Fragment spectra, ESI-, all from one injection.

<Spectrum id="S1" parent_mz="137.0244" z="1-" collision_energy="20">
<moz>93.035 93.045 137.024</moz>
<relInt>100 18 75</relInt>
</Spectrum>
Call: Ion formula C7H5O3-; adduct and structure open. RT 2.7 min.
Peak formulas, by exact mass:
- 137.024: C7H5O3- precursor
- 93.035: C6H5O- loss of CO2

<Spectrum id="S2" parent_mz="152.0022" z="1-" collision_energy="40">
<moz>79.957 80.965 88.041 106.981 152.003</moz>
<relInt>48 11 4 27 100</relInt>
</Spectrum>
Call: Ion C3H6NO4S-, likely [M-H]- of C3H7NO4S; structure open. Likely class: Organic sulfonic acids and derivatives. RT 2.7 min.
Possible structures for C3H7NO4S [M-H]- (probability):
- 2-formamidoethanesulfonic acid, O=CNCCS(=O)(=O)O (in silico), p=0.19
- none of these, p=0.81
Peak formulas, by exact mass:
- 152.003: C3H6NO4S- precursor
- 106.981: C2H3O3S- loss of CH3NO
- 88.041: C3H6NO2- loss of O2S
- 80.965: HO3S- loss of C3H5NO

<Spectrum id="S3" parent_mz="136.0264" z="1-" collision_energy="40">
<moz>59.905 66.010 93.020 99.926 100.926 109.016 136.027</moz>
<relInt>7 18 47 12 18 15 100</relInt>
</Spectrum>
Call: Ion C4H2N5O-, likely [M-H]- of C4H3N5O; structure open. RT 2.7 min.

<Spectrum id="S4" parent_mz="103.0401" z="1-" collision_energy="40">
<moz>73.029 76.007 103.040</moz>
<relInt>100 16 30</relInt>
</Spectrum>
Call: Ion formula C4H7O3-; adduct and structure open. RT 2.9 min.
Peak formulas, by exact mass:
- 103.040: C4H7O3- precursor
- 73.029: C3H5O2- loss of CH2O

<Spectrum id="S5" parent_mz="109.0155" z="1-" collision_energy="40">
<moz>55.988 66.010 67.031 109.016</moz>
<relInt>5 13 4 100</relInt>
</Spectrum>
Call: Ion C3HN4O-, likely [M-H]- of C3H2N4O; structure open. RT 2.9 min.

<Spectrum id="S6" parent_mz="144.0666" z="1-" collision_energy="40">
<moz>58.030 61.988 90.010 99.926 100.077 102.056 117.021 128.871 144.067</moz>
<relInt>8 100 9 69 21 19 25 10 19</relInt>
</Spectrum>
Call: Ion formula C6H10NO3-; adduct and structure open. RT 3.0 min.
Peak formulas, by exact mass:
- 144.067: C6H10NO3- precursor
- 102.056: C4H8NO2- loss of C2H2O
- 100.077: C5H10NO- loss of CO2
- 58.030: C2H4NO- loss of C4H6O2

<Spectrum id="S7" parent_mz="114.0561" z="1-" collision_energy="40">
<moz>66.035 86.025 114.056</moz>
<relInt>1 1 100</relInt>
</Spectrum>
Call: Ion formula C5H8NO2-; adduct and structure open. Likely class: Carboxylic acids and derivatives. RT 3.2 min.
Peak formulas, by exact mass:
- 114.056: C5H8NO2- precursor
- 86.025: C3H4NO2- loss of C2H4
- 66.035: C4H4N- loss of CH4O2

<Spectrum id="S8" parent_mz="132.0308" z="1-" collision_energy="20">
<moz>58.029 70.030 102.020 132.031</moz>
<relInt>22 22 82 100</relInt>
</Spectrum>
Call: Ion C4H6NO4-, likely [M-H]- of C4H7NO4; structure open. Likely class: Carboxylic acids and derivatives. RT 3.4 min.
Possible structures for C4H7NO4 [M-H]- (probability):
- 3-amino-4-hydroxy-2-oxobutanoic acid, NC(CO)C(=O)C(=O)O, p=0.06
- 2-amino-2-formyl-3-hydroxypropanoic acid, NC(C=O)(CO)C(=O)O, p=0.05
- 2-formamido-3-hydroxypropanoic acid, O=CNC(CO)C(=O)O (in silico), p=0.03
- none of these, p=0.86
Peak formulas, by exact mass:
- 132.031: C4H6NO4- precursor
- 102.020: C3H4NO3- loss of CH2O
- 70.030: C3H4NO- loss of CH2O3
- 58.029: C2H4NO- loss of C2H2O3

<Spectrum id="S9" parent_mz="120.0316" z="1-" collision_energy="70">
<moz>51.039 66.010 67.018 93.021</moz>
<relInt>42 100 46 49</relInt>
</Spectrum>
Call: Ion C4H2N5-, likely [M-H]- of C4H3N5; structure open. RT 3.5 min.
Possible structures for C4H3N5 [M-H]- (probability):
- 2H-triazolo[4,5-d]pyrimidine, c1ncc2n[nH]nc2n1, p=0.28
- none of these, p=0.72

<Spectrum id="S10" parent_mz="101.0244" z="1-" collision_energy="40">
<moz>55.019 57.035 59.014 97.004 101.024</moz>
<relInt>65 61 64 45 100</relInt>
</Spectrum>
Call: Ion formula C4H5O3-; adduct and structure open. RT 3.5 min.
Peak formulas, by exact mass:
- 101.024: C4H5O3- precursor
- 59.014: C2H3O2- loss of C2H2O
- 57.035: C3H5O- loss of CO2
- 55.019: C3H3O- loss of CH2O2

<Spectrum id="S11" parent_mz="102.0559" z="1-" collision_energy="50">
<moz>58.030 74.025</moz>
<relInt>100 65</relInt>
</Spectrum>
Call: Ion C4H8NO2-, likely [M-H]- of C4H9NO2; structure open. RT 3.5 min.
Possible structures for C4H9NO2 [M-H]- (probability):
- N-Ethylglycine, CCNCC(=O)O, p=0.15
- N-(2-Hydroxyethyl)acetamide, CC(=O)NCCO, p=0.05
- none of these, p=0.80
Peak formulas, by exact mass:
- 74.025: C2H4NO2- loss of C2H4
- 58.030: C2H4NO- loss of C2H4O

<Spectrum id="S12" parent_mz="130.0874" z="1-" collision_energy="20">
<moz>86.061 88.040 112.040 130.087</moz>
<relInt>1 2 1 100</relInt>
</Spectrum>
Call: Ion formula C6H12NO2-; adduct and structure open. Likely class: Carboxylic acids and derivatives. RT 3.6 min.
Peak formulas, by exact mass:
- 130.087: C6H12NO2- precursor
- 88.040: C3H6NO2- loss of C3H6
- 86.061: C4H8NO- loss of C2H4O

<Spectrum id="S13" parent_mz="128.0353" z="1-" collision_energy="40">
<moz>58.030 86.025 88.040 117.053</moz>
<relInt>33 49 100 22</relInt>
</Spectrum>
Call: Ion formula C5H6NO3-; adduct and structure open. RT 3.6 min.
Peak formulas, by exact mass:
- 86.025: C3H4NO2- loss of C2H2O
- 58.030: C2H4NO- loss of C3H2O2

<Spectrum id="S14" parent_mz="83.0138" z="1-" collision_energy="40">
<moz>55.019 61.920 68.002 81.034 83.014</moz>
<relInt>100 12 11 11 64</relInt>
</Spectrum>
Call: Ion C4H3O2-, likely [M-H]- of C4H4O2; structure open. RT 3.7 min.
Possible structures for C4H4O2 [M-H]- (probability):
- Penitricin D, C=C1C(=O)C1O, p=0.15
- 2(5H)-Furanone, O=C1C=CCO1, p=0.06
- Diketene, C=C1CC(=O)O1, p=0.03
- none of these, p=0.76
Peak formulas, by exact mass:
- 83.014: C4H3O2- precursor
- 55.019: C3H3O- loss of CO

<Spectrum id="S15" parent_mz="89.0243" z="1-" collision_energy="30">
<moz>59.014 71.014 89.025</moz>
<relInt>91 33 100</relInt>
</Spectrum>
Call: Ion C3H5O3-, likely [M-H]- of C3H6O3; structure open. Likely class: Organooxygen compounds. RT 3.7 min.
Possible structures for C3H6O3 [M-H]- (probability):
- Glyceraldehyde, O=CC(O)CO, p=0.35
- 3-hydroxypropionic acid, O=C(O)CCO, p=0.16
- Lactic acid, CC(O)C(=O)O, p=0.05
- none of these, p=0.44
Peak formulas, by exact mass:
- 89.025: C3H5O3- precursor
- 71.014: C3H3O2- loss of H2O
- 59.014: C2H3O2- loss of CH2O

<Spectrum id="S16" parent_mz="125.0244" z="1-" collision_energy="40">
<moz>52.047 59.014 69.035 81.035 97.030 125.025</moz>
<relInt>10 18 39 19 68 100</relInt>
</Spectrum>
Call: Ion formula C6H5O3-; adduct and structure open. RT 3.7 min.
Peak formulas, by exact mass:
- 125.025: C6H5O3- precursor
- 97.030: C5H5O2- loss of CO
- 81.035: C5H5O- loss of CO2
- 69.035: C4H5O- loss of C2O2
- 59.014: C2H3O2- loss of C4H2O

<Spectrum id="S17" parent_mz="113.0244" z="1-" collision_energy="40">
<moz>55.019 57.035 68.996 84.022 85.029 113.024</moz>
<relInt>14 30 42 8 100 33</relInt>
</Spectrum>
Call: Ion C5H5O3-, likely [M-H]- of C5H6O3; structure open. RT 3.7 min.
Possible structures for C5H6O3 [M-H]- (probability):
- CC1=C(O)C(=O)CO1, p=0.37
- 2-hydroxypent-2-enedial, O=CCC=C(O)C=O, p=0.12
- 2-hydroxy-5-methylfuran-3-one, CC1=CC(=O)C(O)O1, p=0.04
- none of these, p=0.47
Peak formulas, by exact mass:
- 113.024: C5H5O3- precursor
- 85.029: C4H5O2- loss of CO
- 57.035: C3H5O- loss of C2O2
- 55.019: C3H3O- loss of C2H2O2

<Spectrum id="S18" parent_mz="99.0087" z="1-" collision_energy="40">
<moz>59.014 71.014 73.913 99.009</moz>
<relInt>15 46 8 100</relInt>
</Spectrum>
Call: Ion C4H3O3-, likely [M-H]- of C4H4O3; structure open. RT 3.7 min.
Possible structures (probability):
- Erythronolactone, O=C1OCC(O)C1O as [M-H-H2O]-, p=0.06
- 3-hydroxycyclobutane-1,2-dione, O=C1CC(O)C1=O as [M-H]-, p=0.06
- none of these, p=0.88
Peak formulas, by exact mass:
- 99.009: C4H3O3- precursor
- 71.014: C3H3O2- loss of CO

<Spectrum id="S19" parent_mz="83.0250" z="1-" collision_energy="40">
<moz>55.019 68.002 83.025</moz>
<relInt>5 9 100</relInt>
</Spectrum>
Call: Ion C3H3N2O-, likely [M-H]- of C3H4N2O; structure open. RT 3.8 min.
Possible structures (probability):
- N-cyanoacetamide, CC(=O)NC#N as [M-H]-, p=0.15
- 2-hydroxyprop-1-ene-1-diazonium, CC(O)=C[N+]#N as [M-H]-, p=0.03
- N-isocyanoacetamide, [C-]#[N+]NC(C)=O as [M-H]-, p=0.03
- none of these, p=0.79
Peak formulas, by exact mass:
- 83.025: C3H3N2O- precursor
- 68.002: C2N2O-•

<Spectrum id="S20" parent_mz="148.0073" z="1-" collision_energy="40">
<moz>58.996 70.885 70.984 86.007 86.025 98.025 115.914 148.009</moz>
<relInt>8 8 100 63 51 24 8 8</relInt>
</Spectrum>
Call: Ion C4H6NO3S-, likely [M-H]- of C4H7NO3S; structure open. Likely class: Carboxylic acids and derivatives. RT 3.8 min.
Possible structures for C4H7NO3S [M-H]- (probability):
- 1-oxo-1,3-thiazolidine-4-carboxylic acid, O=C(O)C1CS(=O)CN1, p=0.48
- 1-oxo-1,2-thiazolidine-3-carboxylic acid, O=C(O)C1CCS(=O)N1, p=0.07
- none of these, p=0.45
Peak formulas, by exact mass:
- 148.009: C4H6NO3S- precursor
- 98.025: C4H4NO2- loss of H2OS
- 86.025: C3H4NO2- loss of CH2OS
- 86.007: C3H4NS- loss of CH2O3
- 58.996: C2H3S- loss of C2H3NO3

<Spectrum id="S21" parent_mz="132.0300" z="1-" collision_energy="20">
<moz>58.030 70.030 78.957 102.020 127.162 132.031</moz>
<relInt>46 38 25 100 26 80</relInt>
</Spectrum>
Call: Ion formula C4H6NO4-; adduct and structure open. RT 3.9 min.
Peak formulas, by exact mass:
- 132.031: C4H6NO4- precursor
- 102.020: C3H4NO3- loss of CH2O
- 70.030: C3H4NO- loss of CH2O3
- 58.030: C2H4NO- loss of C2H2O3

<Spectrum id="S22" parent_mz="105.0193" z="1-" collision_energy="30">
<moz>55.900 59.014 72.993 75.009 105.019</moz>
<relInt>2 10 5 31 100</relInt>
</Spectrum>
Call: Ion formula C3H5O4-; adduct and structure open. Likely class: Organooxygen compounds. RT 4.0 min.
Peak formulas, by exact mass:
- 105.019: C3H5O4- precursor
- 75.009: C2H3O3- loss of CH2O
- 72.993: C2HO3- loss of CH4O
- 59.014: C2H3O2- loss of CH2O2

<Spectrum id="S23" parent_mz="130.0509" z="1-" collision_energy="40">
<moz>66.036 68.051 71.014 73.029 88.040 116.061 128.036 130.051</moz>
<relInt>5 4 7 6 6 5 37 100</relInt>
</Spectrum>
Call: Tentative: 4-hydroxyproline (C5H9NO3, [M-H]-), O=C(O)C1CC(O)CN1, or a close isomer. (Carboxylic acids and derivatives). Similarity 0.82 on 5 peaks. RT 4.0 min.
Peak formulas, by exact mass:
- 130.051: C5H8NO3- precursor
- 73.029: C3H5O2- loss of C2H3NO
- 71.014: C3H3O2- loss of C2H5NO
- 68.051: C4H6N- loss of CH2O3
- 66.036: C4H4N- loss of CH2O2 + H2O

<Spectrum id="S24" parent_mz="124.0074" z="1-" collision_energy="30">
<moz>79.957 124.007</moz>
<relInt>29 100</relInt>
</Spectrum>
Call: C2H7NO3S, seen as [M-H]-; assigned to Taurine, NCCS(=O)(=O)O. Likely class: Organic sulfonic acids and derivatives. RT 4.1 min.
Possible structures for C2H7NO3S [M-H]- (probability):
- Taurine, NCCS(=O)(=O)O, p=0.97
- none of these, p=0.03

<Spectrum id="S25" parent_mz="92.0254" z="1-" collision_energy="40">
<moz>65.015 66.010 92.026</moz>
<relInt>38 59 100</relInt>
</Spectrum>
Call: Ion C4H2N3-, likely [M-H]- of C4H3N3; structure open. RT 4.2 min.
Peak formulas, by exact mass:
- 92.026: C4H2N3- precursor
- 65.015: C3HN2- loss of HCN

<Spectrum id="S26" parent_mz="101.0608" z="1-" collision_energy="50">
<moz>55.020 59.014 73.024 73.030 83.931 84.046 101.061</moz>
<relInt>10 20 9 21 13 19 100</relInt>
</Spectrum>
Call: Ion C5H9O2-, likely [M-H]- of C5H10O2; structure open. RT 4.5 min.
Possible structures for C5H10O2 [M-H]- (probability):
- 2-methylbutanoate, CCC(C)C(=O)O, p=0.34
- Pivalic acid, CC(C)(C)C(=O)O, p=0.09
- Ethyl propionate, CCOC(=O)CC, p=0.06
- none of these, p=0.51
Peak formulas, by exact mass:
- 101.061: C5H9O2- precursor
- 73.030: C3H5O2- loss of C2H4
- 59.014: C2H3O2- loss of C3H6
- 55.020: C3H3O- loss of C2H6O

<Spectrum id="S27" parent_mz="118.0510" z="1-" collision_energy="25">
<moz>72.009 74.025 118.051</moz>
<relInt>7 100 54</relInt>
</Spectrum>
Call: C4H9NO3, seen as [M-H]-; assigned to threonine, CC(O)C(N)C(=O)O. Likely class: Carboxylic acids and derivatives. RT 4.5 min.
Possible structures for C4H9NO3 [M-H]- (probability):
- threonine, CC(O)C(N)C(=O)O, p=0.93
- none of these, p=0.07
Peak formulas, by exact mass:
- 118.051: C4H8NO3- precursor
- 74.025: C2H4NO2- glycinate
- 72.009: C2H2NO2- loss of C2H6O

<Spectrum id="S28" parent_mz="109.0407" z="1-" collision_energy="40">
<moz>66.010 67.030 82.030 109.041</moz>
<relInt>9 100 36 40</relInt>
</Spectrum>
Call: Ion C5H5N2O-, likely [M-H]- of C5H6N2O; structure open. RT 4.5 min.
Peak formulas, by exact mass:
- 109.041: C5H5N2O- precursor
- 82.030: C4H4NO- loss of HCN
- 67.030: C3H3N2- loss of C2H2O

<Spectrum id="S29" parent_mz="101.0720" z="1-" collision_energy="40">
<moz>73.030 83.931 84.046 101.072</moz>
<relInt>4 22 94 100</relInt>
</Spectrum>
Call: Ion C4H9N2O-, likely [M-H]- of C4H10N2O; structure open. RT 4.5 min.
Peak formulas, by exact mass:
- 101.072: C4H9N2O- precursor
- 84.046: C4H6NO- loss of NH3

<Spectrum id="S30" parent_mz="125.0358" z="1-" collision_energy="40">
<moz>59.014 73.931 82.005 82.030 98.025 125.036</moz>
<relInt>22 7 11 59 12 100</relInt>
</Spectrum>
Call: Ion C5H5N2O2-, likely [M-H]- of C5H6N2O2; structure open. RT 4.6 min.
Possible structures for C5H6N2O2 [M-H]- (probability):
- Thymine, Cc1cnc(O)nc1O, p=0.14
- 4-ethenyl-5-hydroxy-1,3-dihydroimidazol-2-one, C=Cc1[nH]c(=O)[nH]c1O, p=0.06
- 3-isocyanato-2-methylprop-2-enamide, CC(=CN=C=O)C(N)=O, p=0.04
- none of these, p=0.76
Peak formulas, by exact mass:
- 125.036: C5H5N2O2- precursor
- 98.025: C4H4NO2- loss of HCN
- 82.030: C4H4NO- loss of HNCO
- 59.014: C2H3O2- loss of C3H2N2

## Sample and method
MS platform: Thermo Orbitrap Exploris 120
Sample: run type: pooled QC; chromatography: HILIC; Atlantis Premier BEH Z-HILIC Column (2.1 × 100 mm, 1.7 μm); material: Colon
Project: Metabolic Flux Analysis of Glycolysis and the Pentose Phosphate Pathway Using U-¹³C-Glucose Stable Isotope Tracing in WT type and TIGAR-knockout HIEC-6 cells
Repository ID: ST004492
